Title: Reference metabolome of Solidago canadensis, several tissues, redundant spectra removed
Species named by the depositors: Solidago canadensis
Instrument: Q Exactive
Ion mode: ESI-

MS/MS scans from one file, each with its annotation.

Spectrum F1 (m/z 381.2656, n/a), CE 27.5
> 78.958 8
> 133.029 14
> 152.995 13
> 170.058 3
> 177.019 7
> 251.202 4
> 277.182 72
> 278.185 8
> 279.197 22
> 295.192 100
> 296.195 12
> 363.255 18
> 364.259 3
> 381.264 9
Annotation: Fragments: 295.192 C17H27O4-, 279.197 C17H27O3-, 277.182 C17H25O3-. C22H37O5-; most likely C22H38O5 as [M-H]-. No structure assigned. Confidence 0.98.

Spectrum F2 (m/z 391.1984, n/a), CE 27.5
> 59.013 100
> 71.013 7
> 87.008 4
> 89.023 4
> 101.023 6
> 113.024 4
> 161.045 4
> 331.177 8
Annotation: Peaks explained: 331.177 C16H27O7-, 161.045 C6H9O5-. Putatively 2-(hydroxymethyl)-6-[[(1R,4S)-2,2,4-trimethyl-3-oxabicyclo[2.2.2]octan-5-yl]oxy]oxane-3,4,5-triol (C16H28O7, [M+CH3COO]-): CC1(C)OC2(C)CCC1CC2OC1OC(CO)C(O)C(O)C1O No standard was run, so an isomer is possible.

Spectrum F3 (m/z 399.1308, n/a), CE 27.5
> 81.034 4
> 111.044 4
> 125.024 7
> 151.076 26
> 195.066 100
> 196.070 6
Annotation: C18H23O10-; most likely C18H24O10 as [M-H]-. No structure assigned. Confidence 0.98.

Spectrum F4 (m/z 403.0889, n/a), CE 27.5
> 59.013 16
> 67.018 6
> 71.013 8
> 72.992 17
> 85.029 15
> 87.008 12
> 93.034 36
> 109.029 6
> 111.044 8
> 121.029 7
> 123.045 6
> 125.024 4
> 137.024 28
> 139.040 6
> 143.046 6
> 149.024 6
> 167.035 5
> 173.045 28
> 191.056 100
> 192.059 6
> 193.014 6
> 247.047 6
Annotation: Main product ions: 191.056 C7H11O6-, 173.045 C7H9O5-. C16H19O12-; most likely C16H20O12 as [M-H]-. No structure assigned. Confidence 0.99.

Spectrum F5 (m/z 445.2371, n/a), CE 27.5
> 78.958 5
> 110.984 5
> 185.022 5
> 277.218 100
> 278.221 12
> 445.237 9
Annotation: Assigned ions: 277.218 C18H29O2-, 185.022 C4H10O6P-. C22H38O7P-; most likely C22H39O7P as [M-H]-. No structure assigned. Likely class: Glycerophospholipids. Confidence 0.98.
Chance of each structure for C22H39O7P [M-H]-: CCC=CCC=CCC=CCCCCCCCC(=O)OCC(O)COP(=O)(O)OC (in silico), p=0.13; CCC=CCC=CCC=CCCCCCCCC(=O)OC(CO)COP(=O)(O)OC (in silico), p=0.04; not listed, p=0.83

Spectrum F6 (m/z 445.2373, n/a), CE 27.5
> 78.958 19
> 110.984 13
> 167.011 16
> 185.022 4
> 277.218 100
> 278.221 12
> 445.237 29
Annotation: Fragments: 277.218 C18H29O2-, 167.011 C4H8O5P-. C22H38O7P-; most likely C22H39O7P as [M-H]-. No structure assigned. Confidence 0.98.
Chance of each structure for C22H39O7P [M-H]-: CCC=CCC=CCC=CCCCCCCCC(=O)OCC(O)COP(=O)(O)OC (in silico), p=0.13; CCC=CCC=CCC=CCCCCCCCC(=O)OC(CO)COP(=O)(O)OC (in silico), p=0.04; not listed, p=0.83

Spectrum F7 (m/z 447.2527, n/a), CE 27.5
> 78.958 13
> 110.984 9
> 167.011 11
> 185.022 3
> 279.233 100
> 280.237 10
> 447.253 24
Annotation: Unassigned.

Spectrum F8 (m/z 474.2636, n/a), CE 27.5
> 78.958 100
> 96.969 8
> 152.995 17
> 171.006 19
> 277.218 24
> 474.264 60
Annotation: Fragment formulas: 277.218 C18H29O2-, 171.006 C3H8O6P-. Level 3: LPE 18:3 | C23H42NO7P | [M-H]-.

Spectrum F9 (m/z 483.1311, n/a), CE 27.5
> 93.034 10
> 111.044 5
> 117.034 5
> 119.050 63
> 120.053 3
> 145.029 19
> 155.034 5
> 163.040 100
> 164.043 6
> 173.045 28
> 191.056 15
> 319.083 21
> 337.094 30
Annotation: Assigned ions: 163.040 C9H7O3-, 119.050 C8H7O-. Ion formula C25H23O10-; adduct and structure open. Likely class: Organooxygen compounds. Confidence 0.98.

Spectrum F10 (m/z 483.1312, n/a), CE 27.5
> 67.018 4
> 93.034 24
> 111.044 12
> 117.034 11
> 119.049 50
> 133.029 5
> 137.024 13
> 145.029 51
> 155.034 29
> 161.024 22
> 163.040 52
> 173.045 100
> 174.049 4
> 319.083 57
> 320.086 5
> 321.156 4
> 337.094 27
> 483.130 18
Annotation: Fragments: 337.094 C16H17O8-, 319.083 C16H15O7-, 173.045 C7H9O5-, 163.040 C9H7O3-, 155.034 C7H7O4-, 145.029 C9H5O2-. Ion formula C25H23O10-; adduct and structure open. Likely class: Organooxygen compounds. Confidence 0.98.

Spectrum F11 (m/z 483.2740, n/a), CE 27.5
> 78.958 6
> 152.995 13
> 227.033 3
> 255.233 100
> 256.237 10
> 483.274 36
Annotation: Fragments: 255.233 C16H31O2-, 152.995 C3H6O5P-. Fragments are those of a lysophosphatidylglycerol. Mass fits LPG 16:0, C22H45O9P, as [M-H]-.

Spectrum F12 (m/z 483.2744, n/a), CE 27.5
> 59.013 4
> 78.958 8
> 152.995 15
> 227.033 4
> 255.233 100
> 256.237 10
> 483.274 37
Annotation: Fragment formulas: 255.233 C16H31O2-, 152.995 C3H6O5P-. [M-H]- of LPG 16:0, C22H45O9P (rule-based lipid annotation). Branching and the place of the chain on the backbone are not determined.

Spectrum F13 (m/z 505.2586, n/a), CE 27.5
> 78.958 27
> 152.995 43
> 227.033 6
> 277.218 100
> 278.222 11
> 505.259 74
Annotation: Assigned ions: 277.218 C18H29O2-, 227.033 C6H12O7P-, 152.995 C3H6O5P-. lysophosphatidylglycerol; LPG 18:3; C24H43O9P; [M-H]-.

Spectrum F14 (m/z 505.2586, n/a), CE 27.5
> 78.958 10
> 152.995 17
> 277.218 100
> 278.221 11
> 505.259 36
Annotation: Assigned ions: 277.218 C18H29O2-, 152.995 C3H6O5P-. Lipid: LPG 18:3 (C24H43O9P, [M-H]-).

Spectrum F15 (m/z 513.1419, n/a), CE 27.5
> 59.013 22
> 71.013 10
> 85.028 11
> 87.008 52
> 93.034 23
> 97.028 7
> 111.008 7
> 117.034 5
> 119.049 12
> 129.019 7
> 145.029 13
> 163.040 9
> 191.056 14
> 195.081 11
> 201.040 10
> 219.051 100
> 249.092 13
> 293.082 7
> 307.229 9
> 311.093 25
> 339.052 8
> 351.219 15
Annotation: Fragment formulas: 311.093 C18H15O5-, 219.051 C8H11O7-, 191.056 C7H11O6-. C26H25O11-; most likely C26H26O11 as [M-H]-. No structure assigned. Confidence 0.94.

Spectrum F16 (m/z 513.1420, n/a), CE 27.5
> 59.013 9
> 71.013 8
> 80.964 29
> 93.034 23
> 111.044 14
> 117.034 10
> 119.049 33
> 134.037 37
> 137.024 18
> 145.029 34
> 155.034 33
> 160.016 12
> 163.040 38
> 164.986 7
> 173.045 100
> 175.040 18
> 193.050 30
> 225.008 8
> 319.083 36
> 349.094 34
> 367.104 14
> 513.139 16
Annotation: Main product ions: 319.083 C16H15O7-, 173.045 C7H9O5-, 163.040 C9H7O3-. Ion formula C26H25O11-; adduct and structure open. Confidence 1.00.

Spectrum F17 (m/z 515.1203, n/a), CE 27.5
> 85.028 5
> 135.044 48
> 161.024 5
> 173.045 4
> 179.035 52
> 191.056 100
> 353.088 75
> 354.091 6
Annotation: Fragments: 353.088 C16H17O9-, 191.056 C7H11O6-, 179.035 C9H7O4-, 161.024 C9H5O3-. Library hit: Isochlorogenic acid A; C25H24O12; [M-H]-; O=C(C=Cc1ccc(O)c(O)c1)OC1CC(O)(C(=O)O)CC(OC(=O)C=Cc2ccc(O)c(O)c2)C1O. Could also be 1,4-Dicaffeoylquinic acid (O=C(C=Cc1ccc(O)c(O)c1)OC1C(O)CC(OC(=O)C=Cc2ccc(O)c(O)c2)(C(=O)O)CC1O).

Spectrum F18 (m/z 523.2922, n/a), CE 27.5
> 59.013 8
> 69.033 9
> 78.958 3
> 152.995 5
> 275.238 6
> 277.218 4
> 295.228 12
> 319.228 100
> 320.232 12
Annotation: Main product ions: 319.228 C20H31O3-, 295.228 C18H31O3-, 275.238 C19H31O-. C28H43O9-; most likely C28H44O9 as [M-H]-. No structure assigned. Confidence 0.96.

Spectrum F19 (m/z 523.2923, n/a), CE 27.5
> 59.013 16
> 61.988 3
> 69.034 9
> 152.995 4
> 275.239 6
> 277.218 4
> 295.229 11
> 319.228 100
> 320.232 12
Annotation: Assigned ions: 319.228 C20H31O3-, 295.229 C18H31O3-, 69.034 C4H5O-, 59.013 C2H3O2-. C28H43O9-; most likely C28H44O9 as [M-H]-. No structure assigned. Confidence 0.94.

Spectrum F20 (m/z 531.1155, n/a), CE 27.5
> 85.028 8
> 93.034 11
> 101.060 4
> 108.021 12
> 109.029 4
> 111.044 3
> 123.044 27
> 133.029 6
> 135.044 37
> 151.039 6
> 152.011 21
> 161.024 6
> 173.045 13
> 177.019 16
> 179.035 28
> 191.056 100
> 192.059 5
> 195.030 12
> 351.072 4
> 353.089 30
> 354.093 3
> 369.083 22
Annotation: Main product ions: 353.089 C16H17O9-, 191.056 C7H11O6-, 179.035 C9H7O4-, 135.044 C8H7O2-. C25H23O13-; most likely C25H24O13 as [M-H]-. No structure assigned. Confidence 1.00.
